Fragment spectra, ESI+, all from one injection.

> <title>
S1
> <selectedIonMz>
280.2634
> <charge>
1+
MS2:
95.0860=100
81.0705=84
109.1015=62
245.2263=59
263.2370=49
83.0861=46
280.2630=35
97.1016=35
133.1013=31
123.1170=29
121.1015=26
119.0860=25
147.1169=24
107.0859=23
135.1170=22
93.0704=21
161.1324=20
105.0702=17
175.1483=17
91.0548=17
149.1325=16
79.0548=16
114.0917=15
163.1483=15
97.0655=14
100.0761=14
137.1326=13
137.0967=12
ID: Ion formula C18H34NO+; adduct and structure open. Class: Fatty Acyls. tR 649 s.
Fragment ions: 79.0548: C6H7+ | 81.0705: C6H9+ | 83.0861: C6H11+ | 91.0548: C7H7+ | 93.0704: C7H9+ | 95.0860: C7H11+ | 97.0655: C6H9O+ | 97.1016: C7H13+ | 100.0761: C5H10NO+ | 105.0702: C8H9+ | 107.0859: C8H11+ | 109.1015: C8H13+ | 114.0917: C6H12NO+ | 119.0860: C9H11+ | 121.1015: C9H13+ | 123.1170: C9H15+ | 133.1013: C10H13+ | 135.1170: C10H15+ | 137.0967: C9H13O+ | 137.1326: C10H17+ | 147.1169: C11H15+ | 149.1325: C11H17+ | 163.1483: C12H19+ | 245.2263: C18H29+ loss of H2O + NH3 | 263.2370: C18H31O+ loss of NH3 | 280.2630: C18H34NO+ precursor

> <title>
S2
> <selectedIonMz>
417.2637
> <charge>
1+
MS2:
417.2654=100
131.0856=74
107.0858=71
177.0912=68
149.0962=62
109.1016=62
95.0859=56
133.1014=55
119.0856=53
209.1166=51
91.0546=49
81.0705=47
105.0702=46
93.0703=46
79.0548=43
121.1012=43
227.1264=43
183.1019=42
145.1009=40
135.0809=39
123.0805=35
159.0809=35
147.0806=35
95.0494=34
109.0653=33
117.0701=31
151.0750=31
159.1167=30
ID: Ion formula C25H37O5+; adduct and structure open. tR 649 s.
Fragment ions: 79.0548: C6H7+ | 81.0705: C6H9+ | 91.0546: C7H7+ | 93.0703: C7H9+ | 95.0494: C6H7O+ | 95.0859: C7H11+ | 105.0702: C8H9+ | 107.0858: C8H11+ | 109.0653: C7H9O+ | 109.1016: C8H13+ | 117.0701: C9H9+ | 119.0856: C9H11+ | 121.1012: C9H13+ | 123.0805: C8H11O+ | 131.0856: C10H11+ | 133.1014: C10H13+ | 135.0809: C9H11O+ | 145.1009: C11H13+ | 147.0806: C10H11O+ | 149.0962: C10H13O+ | 151.0750: C9H11O2+ | 159.0809: C11H11O+ | 159.1167: C12H15+ | 177.0912: C11H13O2+ | 183.1019: C10H15O3+ | 417.2654: C25H37O5+ precursor

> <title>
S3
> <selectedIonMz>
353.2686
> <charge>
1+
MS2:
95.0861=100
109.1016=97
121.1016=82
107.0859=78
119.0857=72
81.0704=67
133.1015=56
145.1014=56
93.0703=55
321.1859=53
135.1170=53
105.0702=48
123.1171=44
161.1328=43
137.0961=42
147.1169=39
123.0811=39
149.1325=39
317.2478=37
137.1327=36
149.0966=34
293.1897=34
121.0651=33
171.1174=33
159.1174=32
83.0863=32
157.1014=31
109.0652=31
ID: Likely formula C21H36O4 ([M+H]+, ion C21H37O4+). tR 643 s.
Fragment ions: 81.0704: C6H9+ | 83.0863: C6H11+ | 93.0703: C7H9+ | 95.0861: C7H11+ | 105.0702: C8H9+ | 107.0859: C8H11+ | 109.0652: C7H9O+ | 109.1016: C8H13+ | 119.0857: C9H11+ | 121.0651: C8H9O+ | 121.1016: C9H13+ | 123.0811: C8H11O+ | 123.1171: C9H15+ | 133.1015: C10H13+ | 135.1170: C10H15+ | 137.0961: C9H13O+ | 137.1327: C10H17+ | 145.1014: C11H13+ | 147.1169: C11H15+ | 149.0966: C10H13O+ | 149.1325: C11H17+ | 157.1014: C12H13+ | 159.1174: C12H15+ | 161.1328: C12H17+ | 171.1174: C13H15+ | 317.2478: C21H33O2+ loss of 2 H2O

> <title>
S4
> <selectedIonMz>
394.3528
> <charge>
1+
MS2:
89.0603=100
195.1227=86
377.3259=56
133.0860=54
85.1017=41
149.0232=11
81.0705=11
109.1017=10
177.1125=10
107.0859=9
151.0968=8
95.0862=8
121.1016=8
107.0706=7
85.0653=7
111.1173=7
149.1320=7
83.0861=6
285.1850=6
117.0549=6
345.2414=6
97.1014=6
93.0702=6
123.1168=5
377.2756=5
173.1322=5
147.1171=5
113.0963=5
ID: Likely formula C21H44O5 ([M+NH4]+, ion C21H48NO5+). Class: Organooxygen compounds. tR 651 s.
Fragment ions: 81.0705: C6H9+ | 83.0861: C6H11+ | 85.0653: C5H9O+ | 85.1017: C6H13+ | 93.0702: C7H9+ | 95.0862: C7H11+ | 97.1014: C7H13+ | 107.0706: C4H11O3+ | 107.0859: C8H11+ | 109.1017: C8H13+ | 111.1173: C8H15+ | 113.0963: C7H13O+ | 117.0549: C5H9O3+ | 121.1016: C9H13+ | 123.1168: C9H15+ | 147.1171: C11H15+ | 149.1320: C11H17+ | 151.0968: C6H15O4+ | 173.1322: C13H17+ | 195.1227: C8H19O5+
Structure candidates for C21H44O5 [M+NH4]+, most likely first: 0.39 2-[2-[2-(2-tridecoxyethoxy)ethoxy]ethoxy]ethanol, CCCCCCCCCCCCCOCCOCCOCCOCCO | 0.11 2-[2-[2-[2-(11-methyldodecoxy)ethoxy]ethoxy]ethoxy]ethanol, CC(C)CCCCCCCCCCOCCOCCOCCOCCO | 0.03 CCCCCCCCCC(C)CCOCCOCCOCCOCCO (in silico) | 0.47 not listed

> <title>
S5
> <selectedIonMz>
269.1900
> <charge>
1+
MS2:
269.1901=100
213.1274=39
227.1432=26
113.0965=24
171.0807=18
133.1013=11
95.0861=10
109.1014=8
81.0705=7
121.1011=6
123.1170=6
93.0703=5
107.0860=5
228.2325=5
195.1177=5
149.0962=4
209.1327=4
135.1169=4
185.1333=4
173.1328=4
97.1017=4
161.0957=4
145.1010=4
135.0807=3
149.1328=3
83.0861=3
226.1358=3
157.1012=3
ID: Ion formula C19H25O+; adduct and structure open. tR 647 s.
Fragment ions: 81.0705: C6H9+ | 83.0861: C6H11+ | 93.0703: C7H9+ | 95.0861: C7H11+ | 97.1017: C7H13+ | 107.0860: C8H11+ | 109.1014: C8H13+ | 113.0965: C7H13O+ | 121.1011: C9H13+ | 123.1170: C9H15+ | 133.1013: C10H13+ | 135.0807: C9H11O+ | 135.1169: C10H15+ | 145.1010: C11H13+ | 149.0962: C10H13O+ | 149.1328: C11H17+ | 157.1012: C12H13+ | 161.0957: C11H13O+ | 171.0807: C12H11O+ loss of C7H14 | 173.1328: C13H17+ loss of C6H8O | 185.1333: C14H17+ loss of C5H8O | 195.1177: C15H15+ loss of C4H10O | 209.1327: C16H17+ loss of C3H8O | 213.1274: C15H17O+ loss of C4H8 | 227.1432: C16H19O+ loss of C3H6 | 269.1901: C19H25O+ precursor

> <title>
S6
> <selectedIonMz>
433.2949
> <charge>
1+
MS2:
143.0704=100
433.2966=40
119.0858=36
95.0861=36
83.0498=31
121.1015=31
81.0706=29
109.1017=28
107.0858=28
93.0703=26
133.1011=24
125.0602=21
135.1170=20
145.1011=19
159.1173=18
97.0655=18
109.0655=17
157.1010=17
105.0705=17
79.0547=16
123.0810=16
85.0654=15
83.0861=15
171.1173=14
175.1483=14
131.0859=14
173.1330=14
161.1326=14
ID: Ion formula C26H41O5+; adduct and structure open. tR 646 s.
Fragment ions: 79.0547: C6H7+ | 81.0706: C6H9+ | 83.0498: C5H7O+ | 83.0861: C6H11+ | 85.0654: C5H9O+ | 93.0703: C7H9+ | 95.0861: C7H11+ | 97.0655: C6H9O+ | 105.0705: C8H9+ | 107.0858: C8H11+ | 109.0655: C7H9O+ | 109.1017: C8H13+ | 119.0858: C9H11+ | 121.1015: C9H13+ | 123.0810: C8H11O+ | 125.0602: C7H9O2+ | 131.0859: C10H11+ | 133.1011: C10H13+ | 135.1170: C10H15+ | 143.0704: C7H11O3+ | 145.1011: C11H13+ | 157.1010: C12H13+ | 159.1173: C12H15+ | 161.1326: C12H17+ | 171.1173: C13H15+ | 173.1330: C13H17+ | 175.1483: C13H19+ | 433.2966: C26H41O5+ precursor

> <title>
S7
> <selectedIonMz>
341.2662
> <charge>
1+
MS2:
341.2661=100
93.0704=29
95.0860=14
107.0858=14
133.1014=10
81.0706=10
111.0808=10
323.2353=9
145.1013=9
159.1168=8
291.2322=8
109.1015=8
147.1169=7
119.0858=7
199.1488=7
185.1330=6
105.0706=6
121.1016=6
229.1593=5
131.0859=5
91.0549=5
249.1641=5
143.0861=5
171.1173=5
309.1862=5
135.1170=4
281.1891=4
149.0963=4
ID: Likely formula C18H38O4 ([M+Na]+, ion C18H38NaO4+). This ion alone may not settle the call. tR 654 s.
Fragment ions: 81.0706: C6H9+ | 91.0549: C7H7+ | 93.0704: C7H9+ | 95.0860: C7H11+ | 105.0706: C8H9+ | 107.0858: C8H11+ | 109.1015: C8H13+ | 111.0808: C7H11O+ | 119.0858: C9H11+ | 121.1016: C9H13+ | 133.1014: C10H13+ | 135.1170: C10H15+ | 147.1169: C11H15+ | 341.2661: C18H38NaO4+ precursor

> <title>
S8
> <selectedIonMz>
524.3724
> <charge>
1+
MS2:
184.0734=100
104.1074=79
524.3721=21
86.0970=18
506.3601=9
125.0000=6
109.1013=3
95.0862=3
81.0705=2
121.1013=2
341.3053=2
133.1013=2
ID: Lipid: LPC 18:0 (C26H54NO7P, [M+H]+). tR 655 s.
Fragment ions: 86.0970: C5H12N+ | 104.1074: C5H14NO+ | 125.0000: C2H6O4P+ | 184.0734: C5H15NO4P+ | 524.3721: C26H55NO7P+ precursor

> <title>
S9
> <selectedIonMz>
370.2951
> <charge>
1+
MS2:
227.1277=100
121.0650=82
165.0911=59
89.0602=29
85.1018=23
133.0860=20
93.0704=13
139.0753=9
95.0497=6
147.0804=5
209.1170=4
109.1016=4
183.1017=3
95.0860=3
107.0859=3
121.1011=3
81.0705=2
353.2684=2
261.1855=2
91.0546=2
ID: Likely formula C21H36O4 ([M+NH4]+, ion C21H40NO4+). Class: Phenol ethers. tR 642 s.
Fragment ions: 85.1018: C6H13+ | 93.0704: C7H9+ | 95.0497: C6H7O+ | 121.0650: C8H9O+ | 139.0753: C8H11O2+ | 147.0804: C10H11O+ | 165.0911: C10H13O2+ | 227.1277: C12H19O4+
Structure candidates for C21H36O4 [M+NH4]+, most likely first: 0.29 CCCCCCC(C)(C)c1ccc(OCCOCCOCCO)cc1 | 0.71 not listed

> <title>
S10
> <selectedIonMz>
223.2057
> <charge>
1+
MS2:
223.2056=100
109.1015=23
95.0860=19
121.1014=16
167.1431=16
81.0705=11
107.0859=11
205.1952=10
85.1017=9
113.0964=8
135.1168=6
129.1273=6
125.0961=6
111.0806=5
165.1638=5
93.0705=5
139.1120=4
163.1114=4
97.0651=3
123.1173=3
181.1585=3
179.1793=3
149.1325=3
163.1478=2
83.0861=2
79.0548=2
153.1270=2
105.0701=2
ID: Likely formula C15H26O ([M+H]+, ion C15H27O+). tR 648 s.
Fragment ions: 79.0548: C6H7+ | 81.0705: C6H9+ | 83.0861: C6H11+ | 85.1017: C6H13+ | 93.0705: C7H9+ | 95.0860: C7H11+ | 97.0651: C6H9O+ | 105.0701: C8H9+ | 107.0859: C8H11+ | 109.1015: C8H13+ | 111.0806: C7H11O+ | 113.0964: C7H13O+ | 121.1014: C9H13+ | 123.1173: C9H15+ | 125.0961: C8H13O+ loss of C7H14 | 129.1273: C8H17O+ loss of C7H10 | 135.1168: C10H15+ loss of C5H12O | 139.1120: C9H15O+ loss of C6H12 | 149.1325: C11H17+ loss of C4H10O | 153.1270: C10H17O+ loss of C5H10 | 163.1478: C12H19+ loss of C3H8O | 165.1638: C12H21+ loss of C3H6O | 167.1431: C11H19O+ loss of C4H8 | 179.1793: C13H23+ loss of C2H4O | 181.1585: C12H21O+ loss of C3H6 | 205.1952: C15H25+ loss of H2O | 223.2056: C15H27O+ precursor

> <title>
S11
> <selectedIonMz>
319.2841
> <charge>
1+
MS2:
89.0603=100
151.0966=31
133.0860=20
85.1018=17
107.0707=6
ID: Tentative: Triethylene Glycol Monododecyl Ether (C18H38O4, [M+H]+), CCCCCCCCCCCCOCCOCCOCCO, or a close isomer. Chain isomers are possible. tR 653 s.
Fragment ions: 85.1018: C6H13+ | 107.0707: C4H11O3+ | 151.0966: C6H15O4+

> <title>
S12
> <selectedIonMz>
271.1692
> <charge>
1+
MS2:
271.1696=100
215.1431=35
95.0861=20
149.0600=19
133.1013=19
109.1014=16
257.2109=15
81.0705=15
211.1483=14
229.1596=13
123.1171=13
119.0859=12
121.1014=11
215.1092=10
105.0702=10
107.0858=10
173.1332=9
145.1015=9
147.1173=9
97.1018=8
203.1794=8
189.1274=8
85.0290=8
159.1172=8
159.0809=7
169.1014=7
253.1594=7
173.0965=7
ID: Ion formula C18H23O2+; adduct and structure open. tR 643 s.
Fragment ions: 81.0705: C6H9+ | 85.0290: C4H5O2+ | 95.0861: C7H11+ | 97.1018: C7H13+ | 105.0702: C8H9+ | 107.0858: C8H11+ | 109.1014: C8H13+ | 119.0859: C9H11+ | 121.1014: C9H13+ | 123.1171: C9H15+ | 133.1013: C10H13+ | 145.1015: C11H13+ | 147.1173: C11H15+ | 149.0600: C9H9O2+ | 159.0809: C11H11O+ | 159.1172: C12H15+ | 169.1014: C13H13+ | 173.0965: C12H13O+ loss of C6H10O | 173.1332: C13H17+ loss of C5H6O2 | 189.1274: C13H17O+ loss of C5H6O | 211.1483: C16H19+ loss of C2H4O2 | 215.1431: C15H19O+ loss of C3H4O | 229.1596: C16H21O+ loss of C2H2O | 253.1594: C18H21O+ loss of H2O | 271.1696: C18H23O2+ precursor

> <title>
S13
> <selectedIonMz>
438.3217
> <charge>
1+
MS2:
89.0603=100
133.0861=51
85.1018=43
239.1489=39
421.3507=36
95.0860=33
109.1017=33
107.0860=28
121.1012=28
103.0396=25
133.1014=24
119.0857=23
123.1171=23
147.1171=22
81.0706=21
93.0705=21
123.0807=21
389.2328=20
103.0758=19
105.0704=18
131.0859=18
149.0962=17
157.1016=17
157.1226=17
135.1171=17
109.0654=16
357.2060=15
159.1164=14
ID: Ion formula C25H44NO5+; adduct and structure open. tR 648 s.
Fragment ions: 81.0706: C6H9+ | 85.1018: C6H13+ | 93.0705: C7H9+ | 95.0860: C7H11+ | 103.0396: C4H7O3+ | 103.0758: C5H11O2+ | 105.0704: C8H9+ | 107.0860: C8H11+ | 109.0654: C7H9O+ | 109.1017: C8H13+ | 119.0857: C9H11+ | 121.1012: C9H13+ | 123.0807: C8H11O+ | 123.1171: C9H15+ | 131.0859: C10H11+ | 133.1014: C10H13+ | 135.1171: C10H15+ | 147.1171: C11H15+ | 149.0962: C10H13O+ | 157.1016: C12H13+ | 157.1226: C9H17O2+ | 159.1164: C12H15+

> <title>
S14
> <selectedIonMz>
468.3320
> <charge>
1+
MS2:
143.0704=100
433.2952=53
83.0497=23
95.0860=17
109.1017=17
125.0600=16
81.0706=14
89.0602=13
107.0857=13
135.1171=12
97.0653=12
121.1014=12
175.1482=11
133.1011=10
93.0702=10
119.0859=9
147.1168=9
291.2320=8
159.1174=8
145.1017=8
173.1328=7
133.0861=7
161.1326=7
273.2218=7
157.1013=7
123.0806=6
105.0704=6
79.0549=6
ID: Likely formula C26H42O6 ([M+NH4]+, ion C26H46NO6+). tR 654 s.
Fragment ions: 79.0549: C6H7+ | 81.0706: C6H9+ | 83.0497: C5H7O+ | 93.0702: C7H9+ | 95.0860: C7H11+ | 97.0653: C6H9O+ | 105.0704: C8H9+ | 107.0857: C8H11+ | 109.1017: C8H13+ | 119.0859: C9H11+ | 121.1014: C9H13+ | 123.0806: C8H11O+ | 125.0600: C7H9O2+ | 133.1011: C10H13+ | 135.1171: C10H15+ | 143.0704: C7H11O3+ | 145.1017: C11H13+ | 147.1168: C11H15+ | 157.1013: C12H13+ | 159.1174: C12H15+ | 161.1326: C12H17+ | 173.1328: C13H17+ | 175.1482: C13H19+ | 273.2218: C19H29O+ | 291.2320: C19H31O2+ | 433.2952: C26H41O5+ loss of H2O + NH3

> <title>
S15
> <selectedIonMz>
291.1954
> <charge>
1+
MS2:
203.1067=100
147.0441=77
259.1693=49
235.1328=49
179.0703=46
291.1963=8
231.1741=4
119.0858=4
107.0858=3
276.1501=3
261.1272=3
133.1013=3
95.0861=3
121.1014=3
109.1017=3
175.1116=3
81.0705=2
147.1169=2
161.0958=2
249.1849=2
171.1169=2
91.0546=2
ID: Ion formula C18H27O3+; adduct and structure open. tR 642 s.
Fragment ions: 147.0441: C9H7O2+ | 179.0703: C10H11O3+ | 203.1067: C13H15O2+ loss of C5H12O | 235.1328: C14H19O3+ loss of C4H8 | 259.1693: C17H23O2+ loss of CH4O | 291.1963: C18H27O3+ precursor

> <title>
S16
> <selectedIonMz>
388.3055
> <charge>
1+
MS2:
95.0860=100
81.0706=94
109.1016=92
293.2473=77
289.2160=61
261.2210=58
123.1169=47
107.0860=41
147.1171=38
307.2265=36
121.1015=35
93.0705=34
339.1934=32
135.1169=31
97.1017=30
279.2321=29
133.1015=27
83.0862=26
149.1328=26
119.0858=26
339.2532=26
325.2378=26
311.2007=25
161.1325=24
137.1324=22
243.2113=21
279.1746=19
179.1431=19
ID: Likely formula C21H38O5 ([M+NH4]+, ion C21H42NO5+). tR 650 s.
Fragment ions: 81.0706: C6H9+ | 83.0862: C6H11+ | 93.0705: C7H9+ | 95.0860: C7H11+ | 97.1017: C7H13+ | 107.0860: C8H11+ | 109.1016: C8H13+ | 119.0858: C9H11+ | 121.1015: C9H13+ | 123.1169: C9H15+ | 133.1015: C10H13+ | 135.1169: C10H15+ | 137.1324: C10H17+ | 147.1171: C11H15+ | 149.1328: C11H17+ | 161.1325: C12H17+ | 179.1431: C12H19O+ | 243.2113: C18H27+ | 279.2321: C18H31O2+ | 325.2378: C19H33O4+ loss of C2H9NO | 339.2532: C20H35O4+ loss of CH7NO

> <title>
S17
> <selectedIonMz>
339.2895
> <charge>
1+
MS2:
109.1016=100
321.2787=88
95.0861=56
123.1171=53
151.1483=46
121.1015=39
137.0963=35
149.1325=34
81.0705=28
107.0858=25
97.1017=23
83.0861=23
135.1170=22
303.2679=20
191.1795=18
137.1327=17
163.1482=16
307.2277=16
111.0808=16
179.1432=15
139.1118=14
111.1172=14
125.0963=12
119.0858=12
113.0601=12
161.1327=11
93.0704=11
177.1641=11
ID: Ion formula C21H39O3+; adduct and structure open. tR 644 s.
Fragment ions: 81.0705: C6H9+ | 83.0861: C6H11+ | 93.0704: C7H9+ | 95.0861: C7H11+ | 97.1017: C7H13+ | 107.0858: C8H11+ | 109.1016: C8H13+ | 111.0808: C7H11O+ | 111.1172: C8H15+ | 113.0601: C6H9O2+ | 119.0858: C9H11+ | 121.1015: C9H13+ | 123.1171: C9H15+ | 125.0963: C8H13O+ | 135.1170: C10H15+ | 137.0963: C9H13O+ | 137.1327: C10H17+ | 139.1118: C9H15O+ | 149.1325: C11H17+ | 151.1483: C11H19+ | 161.1327: C12H17+ | 163.1482: C12H19+ | 177.1641: C13H21+ | 179.1432: C12H19O+ | 191.1795: C14H23+

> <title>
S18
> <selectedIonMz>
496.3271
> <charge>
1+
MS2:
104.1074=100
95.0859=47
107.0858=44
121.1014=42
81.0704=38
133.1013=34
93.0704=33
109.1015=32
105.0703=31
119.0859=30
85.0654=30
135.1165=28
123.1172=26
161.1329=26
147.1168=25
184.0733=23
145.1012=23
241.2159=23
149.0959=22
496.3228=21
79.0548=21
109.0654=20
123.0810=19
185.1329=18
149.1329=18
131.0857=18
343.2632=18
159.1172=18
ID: Ion formula C27H46NO7+; adduct and structure open. tR 648 s.
Fragment ions: 79.0548: C6H7+ | 81.0704: C6H9+ | 85.0654: C5H9O+ | 93.0704: C7H9+ | 95.0859: C7H11+ | 104.1074: C5H14NO+ | 105.0703: C8H9+ | 107.0858: C8H11+ | 109.0654: C7H9O+ | 109.1015: C8H13+ | 119.0859: C9H11+ | 121.1014: C9H13+ | 123.0810: C8H11O+ | 123.1172: C9H15+ | 131.0857: C10H11+ | 133.1013: C10H13+ | 135.1165: C10H15+ | 145.1012: C11H13+ | 147.1168: C11H15+ | 149.0959: C10H13O+ | 149.1329: C11H17+ | 159.1172: C12H15+ | 161.1329: C12H17+ | 184.0733: C9H12O4+• | 185.1329: C14H17+ | 241.2159: C15H29O2+ | 343.2632: C23H35O2+ | 496.3228: C27H46NO7+ precursor

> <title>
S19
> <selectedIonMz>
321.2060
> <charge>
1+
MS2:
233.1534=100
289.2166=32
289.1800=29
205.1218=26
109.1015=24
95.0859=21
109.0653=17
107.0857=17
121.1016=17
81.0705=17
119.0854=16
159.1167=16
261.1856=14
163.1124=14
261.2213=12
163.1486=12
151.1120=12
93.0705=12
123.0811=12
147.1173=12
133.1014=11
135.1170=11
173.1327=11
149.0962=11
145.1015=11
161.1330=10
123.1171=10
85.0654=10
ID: Ion formula C19H29O4+; adduct and structure open. tR 649 s.
Fragment ions: 81.0705: C6H9+ | 85.0654: C5H9O+ | 93.0705: C7H9+ | 95.0859: C7H11+ | 107.0857: C8H11+ | 109.0653: C7H9O+ | 109.1015: C8H13+ | 119.0854: C9H11+ | 121.1016: C9H13+ | 123.0811: C8H11O+ | 123.1171: C9H15+ | 133.1014: C10H13+ | 135.1170: C10H15+ | 145.1015: C11H13+ | 147.1173: C11H15+ | 149.0962: C10H13O+ | 151.1120: C10H15O+ | 159.1167: C12H15+ | 161.1330: C12H17+ | 163.1124: C11H15O+ | 163.1486: C12H19+ | 173.1327: C13H17+ | 233.1534: C15H21O2+ loss of C4H8O2 | 261.1856: C17H25O2+ loss of C2H4O2 | 289.1800: C18H25O3+ loss of CH4O

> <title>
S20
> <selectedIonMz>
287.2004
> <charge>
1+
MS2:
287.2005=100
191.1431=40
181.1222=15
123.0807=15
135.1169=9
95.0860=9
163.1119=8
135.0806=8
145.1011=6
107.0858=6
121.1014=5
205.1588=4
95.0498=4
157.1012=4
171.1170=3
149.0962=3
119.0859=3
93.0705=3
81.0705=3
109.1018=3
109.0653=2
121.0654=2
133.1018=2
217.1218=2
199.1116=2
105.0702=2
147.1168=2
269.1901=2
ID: Ion formula C19H27O2+; adduct and structure open. tR 654 s.
Fragment ions: 81.0705: C6H9+ | 93.0705: C7H9+ | 95.0498: C6H7O+ | 95.0860: C7H11+ | 105.0702: C8H9+ | 107.0858: C8H11+ | 109.0653: C7H9O+ | 109.1018: C8H13+ | 119.0859: C9H11+ | 121.0654: C8H9O+ | 121.1014: C9H13+ | 123.0807: C8H11O+ | 133.1018: C10H13+ | 135.0806: C9H11O+ | 135.1169: C10H15+ | 145.1011: C11H13+ | 147.1168: C11H15+ | 149.0962: C10H13O+ | 157.1012: C12H13+ | 163.1119: C11H15O+ | 171.1170: C13H15+ | 181.1222: C11H17O2+ | 191.1431: C13H19O+ loss of C6H8O | 199.1116: C14H15O+ loss of C5H12O | 205.1588: C14H21O+ loss of C5H6O | 269.1901: C19H25O+ loss of H2O | 287.2005: C19H27O2+ precursor

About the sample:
Source given for the study: environmental samples
Mass spectrometer: Q Exactive
Run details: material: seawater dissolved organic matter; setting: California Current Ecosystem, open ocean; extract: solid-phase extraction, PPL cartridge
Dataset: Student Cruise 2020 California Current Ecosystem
